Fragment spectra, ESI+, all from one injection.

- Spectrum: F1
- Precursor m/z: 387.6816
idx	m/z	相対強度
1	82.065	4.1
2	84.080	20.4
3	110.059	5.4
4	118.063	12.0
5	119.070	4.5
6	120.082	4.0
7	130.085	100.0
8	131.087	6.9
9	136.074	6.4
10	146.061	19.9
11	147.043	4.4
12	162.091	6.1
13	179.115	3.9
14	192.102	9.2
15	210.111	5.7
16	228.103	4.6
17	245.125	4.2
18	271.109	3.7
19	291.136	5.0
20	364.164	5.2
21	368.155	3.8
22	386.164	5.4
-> Unknown. RT 3.5 min.

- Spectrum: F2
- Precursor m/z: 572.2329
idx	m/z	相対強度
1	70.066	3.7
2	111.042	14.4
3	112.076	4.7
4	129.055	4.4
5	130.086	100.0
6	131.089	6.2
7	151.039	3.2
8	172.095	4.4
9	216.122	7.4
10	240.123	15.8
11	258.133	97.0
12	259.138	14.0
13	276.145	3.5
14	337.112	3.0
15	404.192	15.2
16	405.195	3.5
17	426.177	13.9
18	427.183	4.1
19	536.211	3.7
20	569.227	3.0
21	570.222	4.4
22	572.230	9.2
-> Unassigned. RT 3.3 min.

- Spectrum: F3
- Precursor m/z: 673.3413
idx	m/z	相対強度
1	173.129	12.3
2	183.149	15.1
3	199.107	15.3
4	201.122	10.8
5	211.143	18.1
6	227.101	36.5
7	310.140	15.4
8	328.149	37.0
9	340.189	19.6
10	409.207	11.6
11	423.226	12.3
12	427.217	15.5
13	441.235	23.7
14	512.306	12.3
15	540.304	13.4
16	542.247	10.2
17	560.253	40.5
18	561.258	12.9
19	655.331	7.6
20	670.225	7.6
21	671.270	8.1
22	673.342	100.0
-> Unassigned. RT 3.2 min.

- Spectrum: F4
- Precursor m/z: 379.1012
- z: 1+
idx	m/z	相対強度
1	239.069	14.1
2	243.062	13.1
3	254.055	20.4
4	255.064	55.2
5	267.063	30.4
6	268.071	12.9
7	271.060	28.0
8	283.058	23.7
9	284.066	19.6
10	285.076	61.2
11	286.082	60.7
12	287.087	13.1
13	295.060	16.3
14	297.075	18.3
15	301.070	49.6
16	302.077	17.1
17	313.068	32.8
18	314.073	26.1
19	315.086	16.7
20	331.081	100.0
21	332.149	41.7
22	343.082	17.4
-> Tentative composition C18H19O9+. Estimated probability 0.80. RT 3.5 min.
Possible structures for C18H18O9 [M+H]+ (probability): Altersolanol N, COc1cc(O)c2c(c1)C(=O)C1=C(C2=O)C(O)C(OC(C)=O)C(C)(O)C1O, p=22%; COC1=CC(=O)c2c(O)c3c(c(O)c2C1=O)CC1(C)OCOC1C3OCO, p=9%; none of these, p=69%

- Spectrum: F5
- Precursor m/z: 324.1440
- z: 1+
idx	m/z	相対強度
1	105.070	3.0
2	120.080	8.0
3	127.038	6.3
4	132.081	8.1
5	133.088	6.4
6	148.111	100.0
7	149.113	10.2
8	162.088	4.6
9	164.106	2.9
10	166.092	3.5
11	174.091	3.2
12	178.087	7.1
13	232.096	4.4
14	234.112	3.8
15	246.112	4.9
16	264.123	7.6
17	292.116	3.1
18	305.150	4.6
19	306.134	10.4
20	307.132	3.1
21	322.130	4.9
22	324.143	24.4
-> Assigned ions: 306.134 C16H20NO5+, 148.111 C10H14N+, 132.081 C9H10N+, 120.080 C8H10N+. Ion C16H22NO6+, likely [M+H]+ of C16H21NO6; structure open. Estimated probability 0.71. RT 0.6 min.

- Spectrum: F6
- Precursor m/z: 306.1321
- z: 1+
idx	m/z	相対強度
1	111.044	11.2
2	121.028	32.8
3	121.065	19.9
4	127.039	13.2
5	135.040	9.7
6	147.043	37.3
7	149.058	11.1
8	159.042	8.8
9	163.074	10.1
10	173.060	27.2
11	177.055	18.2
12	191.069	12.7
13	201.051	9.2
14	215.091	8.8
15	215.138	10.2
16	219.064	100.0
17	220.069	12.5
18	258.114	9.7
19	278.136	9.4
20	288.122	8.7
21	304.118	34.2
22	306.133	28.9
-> Main product ions: 219.064 C12H11O4+, 191.069 C11H11O3+, 147.043 C9H7O2+, 127.039 C6H7O3+, 121.065 C8H9O+, 121.028 C7H5O2+. The ion is C16H20NO5+. Estimated probability 1.00. RT 1.0 min.

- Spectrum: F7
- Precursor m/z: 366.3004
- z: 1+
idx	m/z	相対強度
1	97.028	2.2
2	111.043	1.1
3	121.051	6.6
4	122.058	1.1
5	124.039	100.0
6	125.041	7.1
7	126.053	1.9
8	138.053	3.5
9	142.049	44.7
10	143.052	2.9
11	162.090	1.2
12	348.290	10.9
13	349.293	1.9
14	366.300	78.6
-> Main product ions: 348.290 C22H38NO2+, 142.049 C6H8NO3+, 124.039 C6H6NO2+. Ion C22H40NO3+, likely [M+H]+ of C22H39NO3; structure open. Estimated probability 0.92. RT 8.6 min.

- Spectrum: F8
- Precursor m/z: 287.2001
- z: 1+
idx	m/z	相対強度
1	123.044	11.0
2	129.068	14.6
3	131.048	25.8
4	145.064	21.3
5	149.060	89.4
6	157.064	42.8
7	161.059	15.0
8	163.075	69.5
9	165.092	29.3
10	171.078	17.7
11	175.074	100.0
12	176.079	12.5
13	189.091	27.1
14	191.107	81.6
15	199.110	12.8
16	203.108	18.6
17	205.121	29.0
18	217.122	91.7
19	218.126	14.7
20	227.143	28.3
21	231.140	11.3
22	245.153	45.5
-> The ion is C19H27O2+. Estimated probability 1.00. RT 7.2 min.

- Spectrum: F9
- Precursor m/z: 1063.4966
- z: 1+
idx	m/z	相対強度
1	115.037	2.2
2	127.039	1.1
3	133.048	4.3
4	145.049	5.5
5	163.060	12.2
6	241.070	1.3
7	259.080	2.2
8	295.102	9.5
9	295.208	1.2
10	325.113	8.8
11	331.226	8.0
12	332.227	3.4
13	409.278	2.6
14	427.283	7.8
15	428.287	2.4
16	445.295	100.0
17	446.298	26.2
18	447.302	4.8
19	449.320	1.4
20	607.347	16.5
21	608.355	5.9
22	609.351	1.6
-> Assigned ions: 607.347 C33H51O10+, 445.295 C27H41O5+. Ion C50H79O24+, likely [M+H]+ of C50H78O24; structure open. Class: Steroids and steroid derivatives. Estimated probability 0.97. RT 5.4 min.
Possible structures for C50H78O24 [M+H]+ (probability): CC1CCC2(OC1)OC1CC3C4CCC5CC(OC6OC(CO)C(OC7OC(CO)C(O)C(OC8OCC(O)C(O)C8O)C7OC7OC(CO)C(O)C(O)C7O)C(O)C6O)C(O)CC5(C)C4=CC(=O)C3(C)C1C2C, p=30%; none of these, p=70%

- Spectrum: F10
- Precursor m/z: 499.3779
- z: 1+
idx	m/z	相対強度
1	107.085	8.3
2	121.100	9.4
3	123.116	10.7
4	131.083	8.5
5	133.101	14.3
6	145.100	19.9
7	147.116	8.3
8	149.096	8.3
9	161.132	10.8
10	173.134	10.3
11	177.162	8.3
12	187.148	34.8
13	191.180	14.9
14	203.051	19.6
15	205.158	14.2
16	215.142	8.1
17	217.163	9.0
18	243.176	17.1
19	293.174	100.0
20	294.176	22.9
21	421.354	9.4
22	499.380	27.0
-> Fragments: 293.174 C17H25O4+, 187.148 C14H19+, 145.100 C11H13+. The ion is C32H51O4+. Class: Prenol lipids. Estimated probability 0.99. RT 8.9 min.

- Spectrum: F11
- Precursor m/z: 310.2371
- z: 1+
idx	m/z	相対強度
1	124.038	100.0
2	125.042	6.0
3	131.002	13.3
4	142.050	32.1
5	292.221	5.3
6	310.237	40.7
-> Fragments: 142.050 C6H8NO3+, 124.038 C6H6NO2+. The ion is C18H32NO3+. Estimated probability 0.94. RT 7.1 min.

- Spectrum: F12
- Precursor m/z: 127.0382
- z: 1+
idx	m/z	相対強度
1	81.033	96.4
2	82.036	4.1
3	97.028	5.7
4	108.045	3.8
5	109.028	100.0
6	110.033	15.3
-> Fragment formulas: 109.028 C6H5O2+, 81.033 C5H5O+. The ion is C6H7O3+. Estimated probability 1.00. RT 0.5 min.

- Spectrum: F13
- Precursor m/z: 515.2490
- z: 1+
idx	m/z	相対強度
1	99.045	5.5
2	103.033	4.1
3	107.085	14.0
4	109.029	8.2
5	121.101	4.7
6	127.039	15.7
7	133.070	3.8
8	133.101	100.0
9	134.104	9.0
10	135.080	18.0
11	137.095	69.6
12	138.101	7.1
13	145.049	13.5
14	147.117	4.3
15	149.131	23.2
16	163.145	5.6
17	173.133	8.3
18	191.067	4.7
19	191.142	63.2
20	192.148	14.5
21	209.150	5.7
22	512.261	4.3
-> Fragments: 191.142 C13H19O+, 149.131 C11H17+, 137.095 C9H13O+, 135.080 C9H11O+, 133.101 C10H13+, 107.085 C8H11+. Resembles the [M+H]+ spectrum of a known compound (CC1=C(C=CC(C)OC2OC(CO)C(O)C(O)C2OC2OCC(O)(CO)C2O)C(C)(C)CC(=O)C1, m/z 503.2487); the precursor differs by +C. Ion C25H39O11+, neutral C25H38O11. Treat the relationship as a lead only. RT 4.3 min.

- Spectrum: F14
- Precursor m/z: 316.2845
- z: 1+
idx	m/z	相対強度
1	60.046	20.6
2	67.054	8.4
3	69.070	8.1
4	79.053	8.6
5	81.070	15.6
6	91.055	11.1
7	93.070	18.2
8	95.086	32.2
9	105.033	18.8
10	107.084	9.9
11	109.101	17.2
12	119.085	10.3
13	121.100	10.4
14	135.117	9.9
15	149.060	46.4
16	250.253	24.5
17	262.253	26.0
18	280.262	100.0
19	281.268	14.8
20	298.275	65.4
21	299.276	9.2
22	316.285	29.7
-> Main product ions: 280.262 C18H34NO+, 262.253 C18H32N+, 95.086 C7H11+. The ion is C18H38NO3+. Estimated probability 0.95. RT 6.2 min.

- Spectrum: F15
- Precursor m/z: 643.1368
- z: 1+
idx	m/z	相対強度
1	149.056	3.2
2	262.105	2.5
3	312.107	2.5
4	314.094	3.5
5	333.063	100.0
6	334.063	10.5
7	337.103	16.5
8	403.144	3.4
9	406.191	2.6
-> The ion is C24H28N8NaO8S2+. Estimated probability 0.98. RT 4.4 min.

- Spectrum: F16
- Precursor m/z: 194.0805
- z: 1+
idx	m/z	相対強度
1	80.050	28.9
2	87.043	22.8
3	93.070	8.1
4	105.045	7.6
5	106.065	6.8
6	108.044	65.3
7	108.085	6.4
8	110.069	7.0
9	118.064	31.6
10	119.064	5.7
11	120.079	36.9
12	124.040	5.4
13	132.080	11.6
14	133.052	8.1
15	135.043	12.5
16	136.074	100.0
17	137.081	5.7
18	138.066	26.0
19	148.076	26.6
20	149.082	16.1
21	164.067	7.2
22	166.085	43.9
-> Fragments: 136.074 C8H10NO+, 108.044 C6H6NO+. The ion is C10H12NO3+. Estimated probability 0.99. RT 4.4 min.

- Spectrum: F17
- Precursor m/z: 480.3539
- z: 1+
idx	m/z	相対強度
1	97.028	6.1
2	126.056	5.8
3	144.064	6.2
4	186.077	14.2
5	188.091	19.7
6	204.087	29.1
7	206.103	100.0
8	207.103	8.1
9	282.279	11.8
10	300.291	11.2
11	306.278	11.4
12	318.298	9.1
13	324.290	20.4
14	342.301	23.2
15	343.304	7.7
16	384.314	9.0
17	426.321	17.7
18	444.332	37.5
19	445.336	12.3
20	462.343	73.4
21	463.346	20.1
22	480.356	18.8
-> Main product ions: 462.343 C24H48NO7+, 444.332 C24H46NO6+, 206.103 C8H16NO5+, 204.087 C8H14NO5+. Ion C24H50NO8+, likely [M+H]+ of C24H49NO8; structure open. Estimated probability 0.96. RT 6.3 min.

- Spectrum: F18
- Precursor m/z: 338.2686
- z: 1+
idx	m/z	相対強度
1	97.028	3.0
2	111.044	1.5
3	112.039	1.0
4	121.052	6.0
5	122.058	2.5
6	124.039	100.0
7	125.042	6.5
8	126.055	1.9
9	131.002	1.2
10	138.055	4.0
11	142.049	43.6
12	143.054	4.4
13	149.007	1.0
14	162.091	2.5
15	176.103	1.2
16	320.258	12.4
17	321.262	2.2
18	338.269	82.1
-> Peaks explained: 320.258 C20H34NO2+, 142.049 C6H8NO3+, 124.039 C6H6NO2+. Ion C20H36NO3+, likely [M+H]+ of C20H35NO3; structure open. Estimated probability 0.95. RT 7.8 min.

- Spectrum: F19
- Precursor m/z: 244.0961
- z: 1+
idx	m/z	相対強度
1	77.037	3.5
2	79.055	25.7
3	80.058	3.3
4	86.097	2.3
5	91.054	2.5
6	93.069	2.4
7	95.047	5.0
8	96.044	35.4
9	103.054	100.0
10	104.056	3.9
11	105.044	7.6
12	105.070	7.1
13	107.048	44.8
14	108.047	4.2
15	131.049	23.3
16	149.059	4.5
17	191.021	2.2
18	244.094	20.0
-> Peaks explained: 107.048 C7H7O+, 103.054 C8H7+, 96.044 C5H6NO+, 79.055 C6H7+. The ion is C14H14NO3+. Estimated probability 0.94. RT 2.7 min.
Possible structures for C14H14NO3 [M]+ (probability): 2-(3-hydroxypyridin-1-ium-1-yl)-3-phenylpropanoate, O=C(O)C(Cc1ccccc1)[n+]1cccc(O)c1, p=30%; none of these, p=70%

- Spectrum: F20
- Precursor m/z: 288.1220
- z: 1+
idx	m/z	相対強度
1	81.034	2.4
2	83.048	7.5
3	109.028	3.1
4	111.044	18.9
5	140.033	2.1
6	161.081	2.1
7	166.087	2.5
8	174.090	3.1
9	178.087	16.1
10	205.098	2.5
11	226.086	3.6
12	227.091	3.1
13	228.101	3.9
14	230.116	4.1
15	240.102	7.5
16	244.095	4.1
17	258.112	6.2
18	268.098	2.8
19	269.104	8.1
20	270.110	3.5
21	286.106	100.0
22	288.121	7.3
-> Fragments: 240.102 C15H14NO2+, 111.044 C6H7O2+, 83.048 C5H7O+. Best formula C16H17NO4 as [M+H]+; not identified further. RT 1.3 min.

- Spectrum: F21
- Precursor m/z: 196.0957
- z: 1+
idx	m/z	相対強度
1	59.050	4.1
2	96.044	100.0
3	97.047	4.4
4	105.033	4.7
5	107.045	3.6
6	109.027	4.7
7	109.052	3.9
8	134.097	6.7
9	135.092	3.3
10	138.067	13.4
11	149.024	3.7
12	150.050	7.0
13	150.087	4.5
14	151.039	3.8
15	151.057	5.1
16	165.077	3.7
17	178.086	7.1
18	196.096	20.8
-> Fragment formulas: 178.086 C10H12NO2+, 109.027 C6H5O2+, 105.033 C7H5O+, 96.044 C5H6NO+. The ion is C10H14NO3+. Estimated probability 0.99. RT 0.6 min.
Possible structures for C10H13NO3 [M+H]+ (probability): 5-(4-oxo-1-pyridinyl)pentanoic acid, O=C(O)CCCCn1ccc(=O)cc1, p=18%; 5-(2-oxo-1-pyridinyl)pentanoic acid, O=C(O)CCCCn1ccccc1=O, p=4%; none of these, p=78%

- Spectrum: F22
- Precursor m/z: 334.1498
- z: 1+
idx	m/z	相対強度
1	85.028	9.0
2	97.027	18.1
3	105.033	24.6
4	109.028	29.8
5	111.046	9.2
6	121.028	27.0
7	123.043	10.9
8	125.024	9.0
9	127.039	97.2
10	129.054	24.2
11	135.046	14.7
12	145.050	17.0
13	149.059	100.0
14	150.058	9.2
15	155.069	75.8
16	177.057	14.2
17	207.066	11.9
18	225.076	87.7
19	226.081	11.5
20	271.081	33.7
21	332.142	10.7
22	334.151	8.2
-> Fragment formulas: 271.081 C12H15O7+, 225.076 C11H13O5+, 155.069 C8H11O3+, 149.059 C9H9O2+, 127.039 C6H7O3+, 109.028 C6H5O2+. Ion C14H24NO8+, likely [M+NH4]+ of C14H20O8; structure open. Estimated probability 0.92. RT 3.0 min.

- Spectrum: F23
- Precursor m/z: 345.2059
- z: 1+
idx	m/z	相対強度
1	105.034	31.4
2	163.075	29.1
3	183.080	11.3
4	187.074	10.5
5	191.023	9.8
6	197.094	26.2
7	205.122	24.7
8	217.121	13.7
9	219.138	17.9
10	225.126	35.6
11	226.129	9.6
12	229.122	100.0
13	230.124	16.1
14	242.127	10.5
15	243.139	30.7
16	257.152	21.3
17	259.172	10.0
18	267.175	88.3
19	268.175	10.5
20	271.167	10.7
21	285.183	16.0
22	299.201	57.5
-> Peaks explained: 267.175 C19H23O+, 229.122 C15H17O2+, 225.126 C16H17O+, 105.034 C7H5O+. Ion C21H29O4+, likely [M+H]+ of C21H28O4; structure open. Estimated probability 0.91. RT 7.3 min.
Possible structures for C21H28O4 [M+H]+ (probability): COc1c(C(C)C)cc2c(c1O)C13CCC(OC1=O)C(C)(C)C3CC2, p=16%; COc1c(C(C)C)cc2c(c1O)C13CCCC(C)(C)C1CC2OC3=O, p=7%; CC(C)c1cc2c(c(O)c1O)C13CCCC(C)(C)C1CCC2OC3=O, p=6%; COc1c(C(C)C)cc2c(c1O)CC13CCCC(C)(C(=O)O1)C3CC2, p=3%; none of these, p=68%

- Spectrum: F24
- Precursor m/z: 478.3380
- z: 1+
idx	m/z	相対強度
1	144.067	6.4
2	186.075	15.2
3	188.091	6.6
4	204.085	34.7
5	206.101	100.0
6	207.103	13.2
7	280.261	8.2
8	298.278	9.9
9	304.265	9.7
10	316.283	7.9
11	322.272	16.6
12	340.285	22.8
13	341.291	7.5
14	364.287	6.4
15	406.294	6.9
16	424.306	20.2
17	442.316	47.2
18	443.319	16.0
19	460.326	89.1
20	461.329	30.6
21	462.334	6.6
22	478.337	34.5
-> Peaks explained: 460.326 C24H46NO7+, 442.316 C24H44NO6+, 424.306 C24H42NO5+, 340.285 C20H38NO3+, 206.101 C8H16NO5+, 204.085 C8H14NO5+. Ion C24H48NO8+, likely [M+H]+ of C24H47NO8; structure open. Estimated probability 0.95. RT 6.0 min.

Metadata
Source given for the study: food metagenome
Instrument: maXis
Setting: liquid
Method: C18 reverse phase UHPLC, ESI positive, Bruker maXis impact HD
Material: Balsamic_vinegar
Food category: food_source_plant
Extract: ethanol-water (9:1)
Data set: GFOP - Food - Beverage - Data set 1
Accession: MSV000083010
